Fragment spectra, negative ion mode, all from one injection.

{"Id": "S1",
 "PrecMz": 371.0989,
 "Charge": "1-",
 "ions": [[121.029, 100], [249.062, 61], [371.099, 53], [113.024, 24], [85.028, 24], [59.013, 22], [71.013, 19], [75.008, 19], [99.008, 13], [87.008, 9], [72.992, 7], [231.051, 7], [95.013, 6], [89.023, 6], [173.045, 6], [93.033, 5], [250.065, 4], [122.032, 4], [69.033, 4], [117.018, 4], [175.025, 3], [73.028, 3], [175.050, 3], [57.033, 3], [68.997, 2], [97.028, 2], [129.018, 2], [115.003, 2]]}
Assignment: 6-(3-benzoyloxy-2-hydroxypropoxy)-3,4,5-trihydroxyoxane-2-carboxylic acid, C16H20O10, [M-H]-, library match (level 2). SMILES O=C(OCC(O)COC1OC(C(=O)O)C(O)C(O)C1O)c1ccccc1 A positional isomer or stereoisomer could give the same spectrum. CE 27.5.
Peaks: 371.099 precursor; 249.062 C9H13O8-; 231.051 C9H11O7-; 175.025 C6H7O6-

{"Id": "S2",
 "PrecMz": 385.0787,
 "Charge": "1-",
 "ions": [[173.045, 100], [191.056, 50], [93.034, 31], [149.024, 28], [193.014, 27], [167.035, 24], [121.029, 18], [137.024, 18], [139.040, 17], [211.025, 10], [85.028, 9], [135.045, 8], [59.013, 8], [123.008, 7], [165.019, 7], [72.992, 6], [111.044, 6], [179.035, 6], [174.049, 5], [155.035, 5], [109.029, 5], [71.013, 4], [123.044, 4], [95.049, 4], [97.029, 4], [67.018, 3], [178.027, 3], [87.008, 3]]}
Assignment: Composition C16H17O11-; not identified further. CE 27.5.
Peaks: 211.025 C9H7O6-; 193.014 C9H5O5-; 191.056 C7H11O6-; 179.035 C9H7O4-; 173.045 C7H9O5-; 167.035 C8H7O4-; 165.019 C8H5O4-; 155.035 C7H7O4-; 149.024 C8H5O3-; 139.040 C7H7O3-; 135.045 C8H7O2-; 111.044 C6H7O2-

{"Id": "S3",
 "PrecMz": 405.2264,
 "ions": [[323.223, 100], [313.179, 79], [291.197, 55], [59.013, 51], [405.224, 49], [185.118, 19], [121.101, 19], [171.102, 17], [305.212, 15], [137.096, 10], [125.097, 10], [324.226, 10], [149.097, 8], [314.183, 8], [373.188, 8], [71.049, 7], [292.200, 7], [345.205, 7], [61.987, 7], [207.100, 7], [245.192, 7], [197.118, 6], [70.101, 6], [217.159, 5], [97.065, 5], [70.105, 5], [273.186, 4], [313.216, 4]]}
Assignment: Not annotated. CE 27.5.

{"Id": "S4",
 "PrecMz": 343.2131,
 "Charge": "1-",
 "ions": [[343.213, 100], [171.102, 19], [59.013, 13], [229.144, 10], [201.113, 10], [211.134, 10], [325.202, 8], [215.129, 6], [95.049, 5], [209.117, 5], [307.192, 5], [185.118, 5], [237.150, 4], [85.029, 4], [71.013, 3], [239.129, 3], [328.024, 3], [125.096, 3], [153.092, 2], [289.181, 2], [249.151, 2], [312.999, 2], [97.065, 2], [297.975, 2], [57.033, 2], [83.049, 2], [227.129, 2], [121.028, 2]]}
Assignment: Composition C18H31O6-; not identified further. CE 27.5.
Peaks: 343.213 precursor; 325.202 C18H29O5-; 307.192 C18H27O4-; 289.181 C18H25O3-; 249.151 C15H21O3-; 239.129 C13H19O4-; 237.150 C14H21O3-; 229.144 C12H21O4-; 227.129 C12H19O4-; 215.129 C11H19O4-; 211.134 C12H19O3-; 201.113 C10H17O4-; 171.102 C9H15O3-; 153.092 C9H13O2-

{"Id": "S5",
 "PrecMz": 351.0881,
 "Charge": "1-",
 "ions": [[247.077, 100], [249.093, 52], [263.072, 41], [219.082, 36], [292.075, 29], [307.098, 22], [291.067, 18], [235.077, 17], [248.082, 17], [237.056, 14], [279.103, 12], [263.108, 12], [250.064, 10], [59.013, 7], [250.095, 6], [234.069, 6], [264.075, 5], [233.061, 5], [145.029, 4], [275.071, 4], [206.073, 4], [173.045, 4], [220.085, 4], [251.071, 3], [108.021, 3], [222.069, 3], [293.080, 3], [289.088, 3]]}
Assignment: Composition C20H15O6-; not identified further. CE 27.5.
Peaks: 307.098 C19H15O4-; 292.075 C18H12O4-•; 291.067 C18H11O4-; 279.103 C18H15O3-; 275.071 C18H11O3-; 263.108 C18H15O2-; 263.072 C17H11O3-; 250.064 C16H10O3-•; 249.093 C17H13O2-; 247.077 C17H11O2-; 237.056 C15H9O3-; 235.077 C16H11O2-; 233.061 C16H9O2-; 219.082 C16H11O-

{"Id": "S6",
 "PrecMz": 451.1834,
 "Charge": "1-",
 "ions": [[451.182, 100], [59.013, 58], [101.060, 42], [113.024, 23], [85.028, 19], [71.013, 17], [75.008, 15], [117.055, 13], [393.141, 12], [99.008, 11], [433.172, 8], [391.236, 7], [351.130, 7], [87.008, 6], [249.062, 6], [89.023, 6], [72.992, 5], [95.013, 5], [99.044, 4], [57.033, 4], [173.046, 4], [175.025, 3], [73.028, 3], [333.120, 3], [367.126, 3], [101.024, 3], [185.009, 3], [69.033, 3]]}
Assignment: Formula C19H23F3N8O2 ([M-H]-), rings plus double bonds: 11. No structure assigned. CE 27.5.
Peaks: 451.182 precursor; 433.172 C19H20F3N8O-; 393.141 C16H16F3N8O-; 351.130 C14H14F3N8-; 249.062 C8H8F3N4O2-; 175.025 C5H2F3N4-; 113.024 C3H3N3O2-•

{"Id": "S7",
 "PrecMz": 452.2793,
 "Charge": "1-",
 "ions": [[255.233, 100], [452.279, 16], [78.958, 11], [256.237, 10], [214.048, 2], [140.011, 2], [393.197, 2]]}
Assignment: [M-H]- of LPE 16:0, C21H44NO7P (rule-based lipid annotation). CE 27.5.
Peaks: 452.279 precursor; 255.233 C16H31O2-

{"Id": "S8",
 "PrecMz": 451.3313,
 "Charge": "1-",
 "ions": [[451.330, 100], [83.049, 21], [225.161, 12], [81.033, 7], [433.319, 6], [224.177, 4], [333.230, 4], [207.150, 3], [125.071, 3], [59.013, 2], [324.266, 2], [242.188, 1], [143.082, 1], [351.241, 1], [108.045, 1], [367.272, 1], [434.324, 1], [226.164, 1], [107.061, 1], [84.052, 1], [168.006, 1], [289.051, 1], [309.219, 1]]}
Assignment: Composition C24H43N4O4-; not identified further. CE 27.5.
Peaks: 451.330 precursor; 433.319 C24H41N4O3-; 367.272 C19H35N4O3-; 351.241 C18H31N4O3-; 333.230 C18H29N4O2-; 324.266 C18H34N3O2-; 242.188 C12H24N3O2-; 225.161 C12H21N2O2-; 224.177 C12H22N3O-; 207.150 C12H19N2O-; 81.033 C3H3N3-•

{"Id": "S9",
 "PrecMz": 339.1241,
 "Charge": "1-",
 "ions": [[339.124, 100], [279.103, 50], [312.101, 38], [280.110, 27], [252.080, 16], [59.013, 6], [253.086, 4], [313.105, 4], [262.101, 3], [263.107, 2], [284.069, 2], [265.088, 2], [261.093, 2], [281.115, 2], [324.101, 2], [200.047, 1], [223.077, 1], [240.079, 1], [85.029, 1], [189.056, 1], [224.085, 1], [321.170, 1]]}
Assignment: Composition C20H19O5-; not identified further. CE 27.5.
Peaks: 339.124 precursor; 312.101 C18H16O5-•; 279.103 C18H15O3-; 265.088 C17H13O3-; 261.093 C18H13O2-; 252.080 C16H12O3-•

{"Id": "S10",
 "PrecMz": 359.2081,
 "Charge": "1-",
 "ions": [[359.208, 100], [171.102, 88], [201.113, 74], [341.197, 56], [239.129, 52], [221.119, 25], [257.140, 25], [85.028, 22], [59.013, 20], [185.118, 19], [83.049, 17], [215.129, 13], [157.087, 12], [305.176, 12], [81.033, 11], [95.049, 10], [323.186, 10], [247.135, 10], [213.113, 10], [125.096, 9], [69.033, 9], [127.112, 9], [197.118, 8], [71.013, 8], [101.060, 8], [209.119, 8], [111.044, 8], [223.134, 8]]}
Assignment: Ion C18H31O7-, likely [M-H]- of C18H32O7; structure open. CE 27.5.
Peaks: 359.208 precursor; 341.197 C18H29O6-; 323.186 C18H27O5-; 305.176 C18H25O4-; 257.140 C13H21O5-; 247.135 C15H19O3-; 239.129 C13H19O4-; 223.134 C13H19O3-; 215.129 C11H19O4-; 213.113 C11H17O4-; 209.119 C12H17O3-; 201.113 C10H17O4-; 197.118 C11H17O3-; 185.118 C10H17O3-; 171.102 C9H15O3-; 157.087 C8H13O3-

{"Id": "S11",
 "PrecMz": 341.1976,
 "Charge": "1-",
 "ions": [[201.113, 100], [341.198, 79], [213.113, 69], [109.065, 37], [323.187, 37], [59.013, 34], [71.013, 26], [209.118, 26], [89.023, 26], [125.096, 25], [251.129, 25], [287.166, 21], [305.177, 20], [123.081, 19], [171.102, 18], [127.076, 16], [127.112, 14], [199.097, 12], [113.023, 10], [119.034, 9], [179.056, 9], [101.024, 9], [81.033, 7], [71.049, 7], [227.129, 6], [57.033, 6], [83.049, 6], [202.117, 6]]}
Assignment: Ion C18H29O6-, likely [M-H]- of C18H30O6; structure open. CE 27.5.
Peaks: 341.198 precursor; 323.187 C18H27O5-; 305.177 C18H25O4-; 287.166 C18H23O3-; 251.129 C14H19O4-; 227.129 C12H19O4-; 213.113 C11H17O4-; 209.118 C12H17O3-; 201.113 C10H17O4-; 199.097 C10H15O4-; 179.056 C6H11O6-; 171.102 C9H15O3-; 119.034 C4H7O4-

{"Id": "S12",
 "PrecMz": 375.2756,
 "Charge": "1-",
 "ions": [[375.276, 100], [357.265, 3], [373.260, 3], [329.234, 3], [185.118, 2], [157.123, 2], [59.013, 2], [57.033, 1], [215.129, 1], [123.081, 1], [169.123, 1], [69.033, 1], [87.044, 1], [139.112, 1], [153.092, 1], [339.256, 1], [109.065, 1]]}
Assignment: Ion C20H39O6-, likely [M-H]- of C20H40O6; structure open. CE 27.5.
Peaks: 375.276 precursor; 357.265 C20H37O5-; 339.256 C20H35O4-; 329.234 C18H33O5-; 215.129 C11H19O4-; 185.118 C10H17O3-; 157.123 C9H17O2-; 153.092 C9H13O2-; 139.112 C9H15O-

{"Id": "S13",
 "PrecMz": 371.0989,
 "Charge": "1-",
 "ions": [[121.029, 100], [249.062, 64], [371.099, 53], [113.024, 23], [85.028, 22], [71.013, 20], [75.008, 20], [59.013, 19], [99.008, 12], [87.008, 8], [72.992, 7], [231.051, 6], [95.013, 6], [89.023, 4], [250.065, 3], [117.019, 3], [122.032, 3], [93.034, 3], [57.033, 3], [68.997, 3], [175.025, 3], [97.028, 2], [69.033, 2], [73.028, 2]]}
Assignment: [M-H]- of 6-(3-benzoyloxy-2-hydroxypropoxy)-3,4,5-trihydroxyoxane-2-carboxylic acid (C16H20O10); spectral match. O=C(OCC(O)COC1OC(C(=O)O)C(O)C(O)C1O)c1ccccc1 Isomers are not excluded. CE 27.5.
Peaks: 371.099 precursor; 249.062 C9H13O8-; 231.051 C9H11O7-; 175.025 C6H7O6-; 93.034 C6H5O-

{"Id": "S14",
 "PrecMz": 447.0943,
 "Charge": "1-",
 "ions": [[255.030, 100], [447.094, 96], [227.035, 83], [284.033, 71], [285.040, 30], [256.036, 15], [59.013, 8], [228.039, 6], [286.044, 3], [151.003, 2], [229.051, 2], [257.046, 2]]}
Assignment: Neutral formula C21H20O11 ([M-H]-); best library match Kaempferol-3-O-glucoside, SMILES O=c1c(OC2OC(CO)C(O)C(O)C2O)c(-c2ccc(O)cc2)oc2cc(O)cc(O)c12. A positional isomer or stereoisomer could give the same spectrum. CE 27.5.
Peaks: 447.094 precursor; 285.040 C15H9O6-; 284.033 C15H8O6-•; 229.051 C13H9O4-; 227.035 C13H7O4-

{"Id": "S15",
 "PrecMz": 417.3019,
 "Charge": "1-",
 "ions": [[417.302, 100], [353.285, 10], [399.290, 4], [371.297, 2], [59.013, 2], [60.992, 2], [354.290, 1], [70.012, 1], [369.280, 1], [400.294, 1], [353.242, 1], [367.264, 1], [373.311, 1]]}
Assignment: Composition C26H41O4-; not identified further. CE 27.5.
Peaks: 417.302 precursor; 371.297 C25H39O2-; 369.280 C25H37O2-; 367.264 C25H35O2-; 353.285 C25H37O-

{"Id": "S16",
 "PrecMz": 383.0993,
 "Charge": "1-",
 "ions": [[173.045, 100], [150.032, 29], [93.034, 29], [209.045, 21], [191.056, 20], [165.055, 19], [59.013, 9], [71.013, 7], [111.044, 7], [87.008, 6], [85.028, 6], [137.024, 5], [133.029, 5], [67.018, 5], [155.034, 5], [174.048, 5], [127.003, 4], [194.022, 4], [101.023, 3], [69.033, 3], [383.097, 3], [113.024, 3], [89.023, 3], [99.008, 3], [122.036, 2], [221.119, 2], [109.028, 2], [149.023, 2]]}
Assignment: Composition C17H19O10-; not identified further. CE 27.5.
Peaks: 383.097 precursor; 209.045 C10H9O5-; 191.056 C7H11O6-; 173.045 C7H9O5-; 165.055 C9H9O3-; 150.032 C8H6O3-•; 127.003 C5H3O4-

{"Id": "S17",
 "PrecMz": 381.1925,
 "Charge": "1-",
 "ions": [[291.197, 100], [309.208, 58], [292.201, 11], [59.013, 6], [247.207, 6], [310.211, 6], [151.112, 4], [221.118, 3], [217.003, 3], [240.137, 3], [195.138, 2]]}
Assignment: Ion C20H29O7-, likely [M-H]- of C20H30O7; structure open. CE 27.5.
Peaks: 309.208 C18H29O4-; 291.197 C18H27O3-; 247.207 C17H27O-; 151.112 C10H15O-

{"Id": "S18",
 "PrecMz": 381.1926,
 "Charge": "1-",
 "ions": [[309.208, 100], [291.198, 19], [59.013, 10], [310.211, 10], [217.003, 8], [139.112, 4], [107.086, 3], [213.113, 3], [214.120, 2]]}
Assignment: Ion C20H29O7-, likely [M-H]- of C20H30O7; structure open. CE 27.5.
Peaks: 309.208 C18H29O4-; 291.198 C18H27O3-

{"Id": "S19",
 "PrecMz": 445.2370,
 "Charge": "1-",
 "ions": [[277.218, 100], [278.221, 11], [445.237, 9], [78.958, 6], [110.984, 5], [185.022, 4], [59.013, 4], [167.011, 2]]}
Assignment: Ion C22H38O7P-, likely [M-H]- of C22H39O7P; structure open. CE 27.5.
Candidates for C22H39O7P [M-H]-, with the chance of each: CCC=CCC=CCC=CCCCCCCCC(=O)OCC(O)COP(=O)(O)OC (in silico): 0.13; CCC=CCC=CCC=CCCCCCCCC(=O)OC(CO)COP(=O)(O)OC (in silico): 0.04; something else: 0.83
Peaks: 445.237 precursor; 277.218 C18H29O2-; 185.022 C4H10O6P-

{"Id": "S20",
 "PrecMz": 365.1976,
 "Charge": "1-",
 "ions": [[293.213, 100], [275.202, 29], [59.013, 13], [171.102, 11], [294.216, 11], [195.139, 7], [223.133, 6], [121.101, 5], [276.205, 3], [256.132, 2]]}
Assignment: Ion C20H29O6-, likely [M-H]- of C20H30O6; structure open. CE 27.5.
Peaks: 293.213 C18H29O3-; 275.202 C18H27O2-; 195.139 C12H19O2-; 171.102 C9H15O3-

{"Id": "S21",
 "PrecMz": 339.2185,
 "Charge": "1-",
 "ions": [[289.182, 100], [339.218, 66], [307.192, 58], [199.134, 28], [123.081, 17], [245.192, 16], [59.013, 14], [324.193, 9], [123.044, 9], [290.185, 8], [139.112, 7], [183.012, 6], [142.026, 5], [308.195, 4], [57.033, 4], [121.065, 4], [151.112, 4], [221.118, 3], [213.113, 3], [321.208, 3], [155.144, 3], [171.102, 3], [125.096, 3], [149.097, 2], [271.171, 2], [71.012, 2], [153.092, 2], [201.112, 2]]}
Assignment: Ion C19H31O5-, likely [M-H]- of C19H32O5; structure open. CE 27.5.
Peaks: 339.218 precursor; 307.192 C18H27O4-; 289.182 C18H25O3-; 245.192 C17H25O-; 199.134 C11H19O3-

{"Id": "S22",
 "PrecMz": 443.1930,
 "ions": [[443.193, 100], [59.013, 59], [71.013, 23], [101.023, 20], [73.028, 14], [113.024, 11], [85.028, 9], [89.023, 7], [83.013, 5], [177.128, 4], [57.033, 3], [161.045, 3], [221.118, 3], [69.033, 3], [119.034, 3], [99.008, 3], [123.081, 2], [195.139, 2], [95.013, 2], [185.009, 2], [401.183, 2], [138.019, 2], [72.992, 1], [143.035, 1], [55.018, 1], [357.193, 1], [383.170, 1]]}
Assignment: No confident match or formula. CE 27.5.

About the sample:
Species named by the depositors: Musa balbisiana
Acquired on: Q Exactive
Dataset: Reference metabolome of Musa balbisiana, several tissues, redundant spectra removed
